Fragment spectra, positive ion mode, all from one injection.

{"spectrum": 1, "precursorMz": 271.1328, "z": "1+", "mzs": [189.0911,161.0962,271.1335,229.1224,179.1066,207.1014,179.0706,147.0805,193.0863,197.1329,119.0856,175.0756,221.1167,165.0911,211.1330,133.1012,221.0816,115.0391,105.0700,193.1225,151.0755,225.1293,165.0552,151.1119,243.1373,253.1239,143.0857,239.1247,161.0598,155.0704,93.0700,183.1171,175.1119,109.0648,131.0857,81.0700], "intensities": [100,89,83,74,72,62,59,55,52,50,50,50,47,47,47,46,45,36,34,33,33,32,28,27,27,27,27,25,25,25,24,24,23,23,23,23], "ion": ["C12H13O2+","C11H13O+","C17H19O3+ (precursor)","C15H17O2+","C11H15O2+","C12H15O3+","C10H11O3+","C10H11O+","C11H13O3+","C15H17+","C9H11+","C11H11O2+","C13H17O3+","C10H13O2+","","C10H13+","","C5H7O3+","C8H9+","","C9H11O2+","","C9H9O3+","C10H15O+","C16H19O2+","","C11H11+","","C10H9O2+","C8H11O3+","C7H9+","C14H15+","C12H15O+","C7H9O+","","C6H9+"]}
Assignment: Ion formula C17H19O3+; adduct and structure open. RT 375 s.

{"spectrum": 2, "precursorMz": 372.2386, "z": "1+", "mzs": [245.1537,277.1797,305.1743,163.0755,95.0856,273.1485,255.1403,287.1645,227.1432,123.0805,177.0911,223.0963,217.1588,195.0653,199.1482,195.1018,205.0861,151.0755,213.1275,209.1329,81.0701,115.0754,147.0805,121.0649,185.1326,227.0907,105.0699,287.1288,179.0706,93.0700,157.1012,133.1013,259.1333,259.1696,109.0649,135.0804], "intensities": [100,85,63,38,37,35,32,28,28,22,14,12,12,12,11,11,10,9,9,8,8,8,8,8,7,7,6,6,6,6,6,6,6,5,5,5], "ion": ["C16H21O2+","C17H25O3+","C18H25O4+","C10H11O2+","C7H11+","C17H21O3+","","C18H23O3+","C16H19O+","C8H11O+","C11H13O2+","","","C10H11O4+","C15H19+","C11H15O3+","","C9H11O2+","","C16H17+","C6H9+","C6H11O2+","C10H11O+","C8H9O+","C14H17+","C11H15O5+","C8H9+","","C10H11O3+","C7H9+","C12H13+","C10H13+","C16H19O3+","C17H23O2+","C7H9O+","C9H11O+"]}
Assignment: Likely formula C19H30O6 ([M+NH4]+, ion C19H34NO6+). RT 378 s.

{"spectrum": 3, "precursorMz": 356.2071, "z": "1+", "mzs": [271.1328,321.1696,243.1380,303.1587,225.1276,253.1223,289.1432,229.1224,285.1483,215.1432,197.1325,275.1638,161.0962,119.0855,261.1483,207.1171,183.1167,257.1535,211.1118,235.1120,211.0759,227.1070,155.0854,133.1012,201.1273,115.0754,173.0961,201.0911,199.1117,247.1694,293.1745,229.0880,163.0753,91.0542,209.1327,181.1010], "intensities": [100,73,70,55,38,38,26,24,22,21,18,13,11,10,10,9,9,9,8,6,6,5,5,5,5,5,5,5,4,4,4,4,4,4,4,4], "ion": ["C17H19O3+","C18H25O5+","C16H19O2+","C18H23O4+","C16H17O+","C17H17O2+","C17H21O4+","C15H17O2+","C18H21O3+","C15H19O+","C15H17+","C17H23O3+","C11H13O+","C9H11+","C16H21O3+","C16H15+","C14H15+","C17H21O2+","C15H15O+","","","C15H15O2+","C12H11+","C10H13+","","C6H11O2+","C12H13O+","","","C16H23O2+","C17H25O4+","","","","",""]}
Assignment: Ion formula C18H30NO6+; adduct and structure open. RT 374 s.

{"spectrum": 4, "precursorMz": 291.1438, "z": "1+", "mzs": [101.0598,87.0442,119.0704,155.0704,173.0811,273.1483,157.1014,199.1484,145.1014,185.0962,143.0856,255.1379,135.0805,171.1169,227.1436,213.1280,241.1592,205.1076,159.1170,131.0856,133.1011,105.0547,185.1322,209.1328,199.1119,107.0856,105.0700,187.0965,231.1373,245.1539,273.1846,213.1637,161.0962], "intensities": [100,77,68,20,10,8,6,6,5,5,5,4,4,4,4,4,4,4,4,4,4,4,4,4,4,4,3,3,3,3,3,3,3], "ion": ["C5H9O2+","C4H7O2+","C5H11O3+","C8H11O3+","C8H13O4+","","C12H13+","","","","C11H11+","","C9H11O+","","","","","C9H17O5+","C12H15+","","","","","","","","","","","","","",""]}
Assignment: Likely formula C13H22O7 ([M+H]+, ion C13H23O7+). RT 373 s.

{"spectrum": 5, "precursorMz": 319.1542, "z": "1+", "mzs": [241.1225,195.1170,287.1278,197.1326,269.1171,223.1123,319.1533,259.1330,213.1275,243.1380,157.1014,227.1070,99.0441,199.1118,301.1435,182.1091,169.1012,171.1170,225.1278,245.1172,215.1434,191.0703,143.0856,185.1326,251.1069,193.0864,119.0855,107.0857,155.0857,145.1013,301.1795,273.1484,95.0491,151.0755,181.1015,109.0649], "intensities": [100,64,52,42,41,34,29,28,26,17,15,14,13,13,12,11,11,11,11,11,10,10,9,9,9,8,8,8,8,8,8,8,7,7,7,7], "ion": ["C16H17O2+","C15H15+","C17H19O4+","C15H17+","C17H17O3+","C16H15O+","C18H23O5+ (precursor)","C16H19O3+","C15H17O+","C16H19O2+","C12H13+","C15H15O2+","C5H7O2+","C14H15O+","C18H21O4+","C14H14+•","C13H13+","C13H15+","C16H17O+","C15H17O3+","C15H19O+","C11H11O3+","C11H11+","C14H17+","C17H15O2+","C11H13O3+","C9H11+","C8H11+","C12H11+","","","C17H21O3+","C6H7O+","C9H11O2+","C14H13+","C7H9O+"]}
Assignment: Ion formula C18H23O5+; adduct and structure open. RT 379 s.

{"spectrum": 6, "precursorMz": 287.1641, "z": "1+", "mzs": [213.1277,211.1120,287.1646,209.1332,255.1389,195.1172,227.1435,159.0806,272.9999,157.1014,177.0913,131.0857,135.0804,163.0755,237.1318,185.1325,269.1532,195.1013,173.0963,93.0700,185.0964,191.1068,143.0857,105.0700,121.0649,241.1229,199.1484,183.1169,145.1012,149.0963,205.0862,107.0857,199.1122,85.0649,81.0701,119.0856], "intensities": [100,88,82,70,64,55,52,34,29,26,25,24,20,20,20,19,18,17,17,17,16,16,15,14,13,13,13,13,12,12,12,12,11,10,10,10], "ion": ["C15H17O+","C15H15O+","C18H23O3+ (precursor)","C16H17+","C17H19O2+","C15H15+","C16H19O+","C11H11O+","","C12H13+","C11H13O2+","","C9H11O+","C10H11O2+","","C14H17+","C18H21O2+","C11H15O3+","C12H13O+","C7H9+","C13H13O+","C12H15O2+","C11H11+","C8H9+","C8H9O+","C16H17O2+","C15H19+","C14H15+","","C10H13O+","C12H13O3+","C8H11+","C14H15O+","C5H9O+","C6H9+","C9H11+"]}
Assignment: Ion formula C18H23O3+; adduct and structure open. Co-elutes with scan 2, which gives this ion as a fragment: possibly formed in the source. RT 380 s.

{"spectrum": 7, "precursorMz": 288.1800, "z": "1+", "mzs": [114.0914,256.1546,224.1285,96.0808,206.1177,129.0911,228.1602,288.1808,146.1176,111.0441,178.1226,115.0755,182.1176,193.0861,143.0704,214.1468,253.1433,180.1384,239.0915,210.1362,221.1175,196.1198,97.0648,203.1068], "intensities": [100,47,44,30,26,22,17,14,12,11,8,6,5,5,5,5,4,4,4,4,3,3,3,3], "ion": ["C6H12NO+","C13H22NO4+","C12H18NO3+","C6H10N+","C12H16NO2+","C7H13O2+","C12H22NO3+","C14H26NO5+ (precursor)","C7H16NO2+","C6H7O2+","C11H16NO+","C6H11O2+","C10H16NO2+","C11H13O3+","C7H11O3+","","C14H21O4+","","","","","","",""]}
Assignment: Likely formula C14H25NO5 ([M+H]+, ion C14H26NO5+). Likely class: Fatty Acyls. RT 367 s.
Ranked candidates for C14H25NO5 [M+H]+: 0.10 COC(=O)CCCCCNC(=O)CCCCCC(=O)O (in silico); 0.05 COC(=O)CCCCCNC(=O)CCCCC(=O)OC (in silico); 0.85 something else

{"spectrum": 8, "precursorMz": 305.1745, "z": "1+", "mzs": [305.1746,255.1381,227.1434,287.1640,213.1275,209.1329,195.1170,131.0856,157.1013,185.1326,273.1489,237.1282,245.1536,115.0754,143.0857,159.0807,209.1167,247.1331,199.1484,105.0699,135.0806,231.1379,183.1167,81.0701,147.0806,145.1012,171.1170,119.0856,173.0964,137.0598,177.0911,185.0963,93.0699,107.0857,259.1690,149.0963], "intensities": [100,74,61,52,47,45,42,34,29,29,26,26,24,23,22,19,18,18,18,18,18,18,18,17,17,17,17,16,15,15,15,15,14,14,14,13], "ion": ["C18H25O4+ (precursor)","C17H19O2+","C16H19O+","C18H23O3+","C15H17O+","C16H17+","C15H15+","","C12H13+","C14H17+","C17H21O3+","C17H17O+","C16H21O2+","C6H11O2+","C11H11+","C11H11O+","C12H17O3+","C15H19O3+","C15H19+","C8H9+","C9H11O+","C15H19O2+","C14H15+","C6H9+","C10H11O+","","C13H15+","C9H11+","C12H13O+","C8H9O2+","C11H13O2+","C13H13O+","C7H9+","C8H11+","C17H23O2+","C10H13O+"]}
Assignment: Ion formula C18H25O4+; adduct and structure open. RT 370 s.

{"spectrum": 9, "precursorMz": 309.1694, "z": "1+", "mzs": [145.1013,273.1486,227.1432,105.0699,81.0701,157.1013,185.1326,255.1381,131.0856,291.1590,199.1483,245.1537,133.1012,107.0856,119.0856,125.0598,143.0856,121.1013,143.0704,95.0855,231.1380,93.0699,309.1679,171.1170,213.1277,163.1118,169.1012,159.1169,209.1329,109.0649,147.1169,149.0962,99.0441,173.0963,161.0961,97.0648], "intensities": [100,75,70,70,69,69,66,63,62,60,60,58,55,51,50,50,47,46,46,43,43,41,40,40,40,39,36,36,35,35,35,35,34,33,32,29], "ion": ["","C17H21O3+","C16H19O+","C8H9+","C6H9+","C12H13+","C14H17+","C17H19O2+","","C17H23O4+","C15H19+","C16H21O2+","C10H13+","C8H11+","C9H11+","C7H9O2+","C11H11+","C9H13+","C7H11O3+","C7H11+","C15H19O2+","C7H9+","C17H25O5+ (precursor)","C13H15+","C15H17O+","C11H15O+","C13H13+","C12H15+","C16H17+","C7H9O+","C11H15+","C10H13O+","C5H7O2+","C12H13O+","C11H13O+","C6H9O+"]}
Assignment: Ion formula C17H25O5+; adduct and structure open. RT 377 s.

{"spectrum": 10, "precursorMz": 237.1124, "z": "1+", "mzs": [177.0912,159.1170,205.0862,131.0856,219.1383,163.0756,191.1068,159.0807,149.0963,209.1172,135.0805,177.1272,237.1133,181.0860,117.0699,107.0856,205.1222,161.0963,121.0649,119.0856,133.1013,137.0598,105.0699,93.0699,109.0648,219.1035,201.1276,121.1012,219.0659,163.1120,173.1327,91.0542,145.1013,99.0440,145.0650,135.1168], "intensities": [100,59,49,48,48,47,41,38,37,35,33,32,29,26,25,19,19,18,18,18,16,14,14,14,13,12,12,12,12,12,11,10,10,10,10,9], "ion": ["C11H13O2+","C12H15+","C12H13O3+","","","C10H11O2+","C12H15O2+","C11H11O+","C10H13O+","C12H17O3+","C9H11O+","","C13H17O4+ (precursor)","C10H13O3+","C9H9+","C8H11+","","C11H13O+","C8H9O+","C9H11+","C10H13+","C8H9O2+","C8H9+","C7H9+","C7H9O+","","","C9H13+","","C11H15O+","","C7H7+","","C5H7O2+","C10H9O+","C10H15+"]}
Assignment: Ion formula C13H17O4+; adduct and structure open. RT 384 s.

{"spectrum": 11, "precursorMz": 325.2010, "z": "1+", "mzs": [289.1799,197.1326,215.1432,187.1482,229.1588,243.1380,159.1170,211.1483,257.1540,157.1013,229.1231,119.0856,145.1013,99.0441,93.0700,307.1906,131.0856,105.0700,271.1332,289.1439,169.1012,173.0963,239.1434,183.1169,133.1013,171.1169,143.0856,187.1120,275.1645,261.1490,201.1274,247.1330,271.1695,293.1385,225.1279,81.0701], "intensities": [100,65,65,46,45,42,41,40,39,37,34,33,33,31,31,30,30,29,29,29,27,27,27,25,25,25,25,25,24,24,24,23,23,23,22,22], "ion": ["C18H25O3+","C15H17+","C15H19O+","C14H19+","C16H21O+","C16H19O2+","C12H15+","C16H19+","C17H21O2+","C12H13+","C15H17O2+","C9H11+","","C5H7O2+","C7H9+","C18H27O4+","","C8H9+","","","C13H13+","C12H13O+","C17H19O+","","C10H13+","C13H15+","C11H11+","","C17H23O3+","C16H21O3+","","C15H19O3+","C18H23O2+","","C16H17O+","C6H9+"]}
Assignment: Ion formula C18H29O5+; adduct and structure open. RT 382 s.

{"spectrum": 12, "precursorMz": 321.1697, "z": "1+", "mzs": [129.0183,321.1692,185.0810,243.1382,225.1276,271.1328,303.1591,197.1326,229.1223,183.1167,145.1013,253.1224,159.1170,201.1275,199.1120,157.1014,119.0856,105.0700,143.0858,211.1119,289.1448,171.1169,107.0855,229.0862,169.1013,215.1430,261.1492,289.1131,215.1071,131.0857,285.1482,155.0857,81.0701,187.1117,99.0442,93.0700], "intensities": [100,40,35,27,24,22,22,19,19,19,16,14,13,13,12,12,12,12,12,12,12,11,11,11,11,11,11,11,11,10,10,10,10,10,10,9], "ion": ["C5H5O4+","C18H25O5+ (precursor)","C9H13O4+","C16H19O2+","C16H17O+","C17H19O3+","C18H23O4+","C15H17+","C15H17O2+","C14H15+","","C17H17O2+","C12H15+","C14H17O+","C14H15O+","C12H13+","C9H11+","C8H9+","C11H11+","C15H15O+","","C13H15+","C8H11+","","C13H13+","C15H19O+","C16H21O3+","","C14H15O2+","","C18H21O3+","C12H11+","C6H9+","C13H15O+","C5H7O2+","C7H9+"]}
Assignment: Ion formula C18H25O5+; adduct and structure open. RT 372 s.

{"spectrum": 13, "precursorMz": 253.1436, "z": "1+", "mzs": [253.1435,189.1275,175.1119,207.1380,193.1224,165.1276,133.1012,181.0133,147.1169,195.1017,225.1484,235.1327,161.0960,179.1068,105.0699,135.0805,107.0856,119.0856,157.1014,99.0441,147.0805,151.0754], "intensities": [100,50,12,6,5,5,4,3,3,3,3,3,2,2,2,2,2,2,2,2,2,2], "ion": ["C14H21O4+ (precursor)","C13H17O+","C12H15O+","C13H19O2+","C12H17O2+","C11H17O+","C10H13+","","C11H15+","C11H15O3+","C13H21O3+","C14H19O3+","C11H13O+","C11H15O2+","","","","","","","",""]}
Assignment: Likely formula C14H20O4 ([M+H]+, ion C14H21O4+). RT 381 s.

{"spectrum": 14, "precursorMz": 267.1600, "z": "1+", "mzs": [267.1603,189.1276,217.1225,165.0912,235.1325,249.1485,207.1014,207.1376,137.0963,175.0755,147.1171,119.0856,133.1013,85.0649,189.0913,161.0962,175.1118,147.0806,161.1328,179.0704,171.1170,235.0951,193.1224,105.0700,107.0857,151.0755,123.0805,121.1013,163.1118,145.1013,109.0649,161.0600,231.1380,93.0700,193.0859,157.1015], "intensities": [100,38,31,30,29,27,27,26,26,24,22,21,20,19,19,19,18,18,17,17,16,16,15,15,15,14,13,13,13,12,12,12,12,12,12,12], "ion": ["C15H23O4+ (precursor)","C13H17O+","C14H17O2+","C10H13O2+","C14H19O3+","C15H21O3+","C12H15O3+","C13H19O2+","C9H13O+","","C11H15+","C9H11+","C10H13+","C5H9O+","C12H13O2+","C11H13O+","C12H15O+","C10H11O+","C12H17+","C10H11O3+","C13H15+","","C12H17O2+","C8H9+","C8H11+","C9H11O2+","C8H11O+","C9H13+","C11H15O+","","C7H9O+","","C15H19O2+","C7H9+","C11H13O3+","C12H13+"]}
Assignment: Ion formula C15H23O4+; adduct and structure open. RT 383 s.

{"spectrum": 15, "precursorMz": 241.1913, "z": "1+", "mzs": [116.1070,98.0965,163.0754,241.1911,135.0804,167.0703,107.0855,81.0700,191.0703,181.0860,139.0753,223.0966,209.0808], "intensities": [100,40,23,20,12,10,7,6,4,3,3,3,3], "ion": ["C6H14NO+","C6H12N+","","C13H25N2O2+ (precursor)","","","C8H11+","C6H9+","","","","",""]}
Assignment: Likely formula C13H24N2O2 ([M+H]+, ion C13H25N2O2+). RT 373 s.

{"spectrum": 16, "precursorMz": 197.1173, "z": "1+", "mzs": [137.0962,197.1172,179.1068,119.0856,109.0649,123.0805,105.0700,95.0856,165.0912,137.0600,147.0805,109.1013,133.1013,93.0700,107.0856,135.1169,95.0492,91.0543,151.1118,161.0962,81.0701,123.0441,121.0649,165.0550,141.0546,121.1012,79.0544,155.1067,139.0755,97.0649], "intensities": [100,61,39,38,38,35,28,24,24,18,17,16,16,13,12,11,10,10,8,8,7,7,6,5,5,5,5,4,4,3], "ion": ["C9H13O+","C11H17O3+ (precursor)","C11H15O2+","C9H11+","C7H9O+","C8H11O+","C8H9+","C7H11+","C10H13O2+","C8H9O2+","C10H11O+","C8H13+","C10H13+","C7H9+","C8H11+","C10H15+","C6H7O+","C7H7+","C10H15O+","C11H13O+","C6H9+","C7H7O2+","C8H9O+","","C7H9O3+","C9H13+","C6H7+","C9H15O2+","",""]}
Assignment: Ion formula C11H17O3+; adduct and structure open. RT 368 s.

{"spectrum": 17, "precursorMz": 232.1545, "z": "1+", "mzs": [155.1067,129.0910,111.0441,197.1173,215.1280,183.1017,97.0648,115.0754,141.0910,101.0962,143.0704,137.0961,161.0809,95.0856,113.0961,157.0860,88.0758,99.0441,171.1380,165.0912,123.0805,109.0648,129.0547,130.0216,129.0182,83.0493], "intensities": [100,87,66,41,40,30,27,20,17,17,15,14,12,12,12,12,10,8,8,6,5,5,5,4,4,3], "ion": ["C9H15O2+","C7H13O2+","C6H7O2+","C11H17O3+","C11H19O4+","C10H15O3+","C6H9O+","C6H11O2+","C8H13O2+","C6H13O+","C7H11O3+","C9H13O+","C7H13O4+","C7H11+","C7H13O+","C8H13O3+","","C5H7O2+","C10H19O2+","C10H13O2+","C8H11O+","C7H9O+","C6H9O3+","","",""]}
Assignment: Ion formula C11H22NO4+; adduct and structure open. RT 369 s.

{"spectrum": 18, "precursorMz": 303.1588, "z": "1+", "mzs": [229.1224,271.1329,243.1378,225.1277,253.1227,197.1326,303.1589,183.1169,215.1431,207.1174,211.1121,155.0856,285.1482,157.0134,169.1011,143.0857,211.0765,105.0699,173.0961,201.1276,201.0906,199.1118,235.1122,119.0856,131.0856,145.1012,129.0699,181.1012,157.0862,157.1013,139.0027,159.0806,93.0699,97.0648,257.1538,125.0598], "intensities": [100,59,57,46,36,27,26,24,21,18,16,15,14,11,10,10,9,9,9,9,9,9,8,8,8,8,8,8,8,7,7,7,7,7,7,7], "ion": ["C15H17O2+","C17H19O3+","C16H19O2+","C16H17O+","C17H17O2+","C15H17+","C18H23O4+ (precursor)","C14H15+","C15H19O+","C16H15+","C15H15O+","C12H11+","C18H21O3+","","C13H13+","C11H11+","","C8H9+","C12H13O+","C14H17O+","C13H13O2+","C14H15O+","C17H15O+","C9H11+","","","C10H9+","C14H13+","C8H13O3+","C12H13+","","C11H11O+","C7H9+","C6H9O+","C17H21O2+","C7H9O2+"]}
Assignment: Ion formula C18H23O4+; adduct and structure open. May be an in-source fragment of scan 12. RT 374 s.

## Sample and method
Source given for the study: environmental samples
Mass spectrometer: Q Exactive
This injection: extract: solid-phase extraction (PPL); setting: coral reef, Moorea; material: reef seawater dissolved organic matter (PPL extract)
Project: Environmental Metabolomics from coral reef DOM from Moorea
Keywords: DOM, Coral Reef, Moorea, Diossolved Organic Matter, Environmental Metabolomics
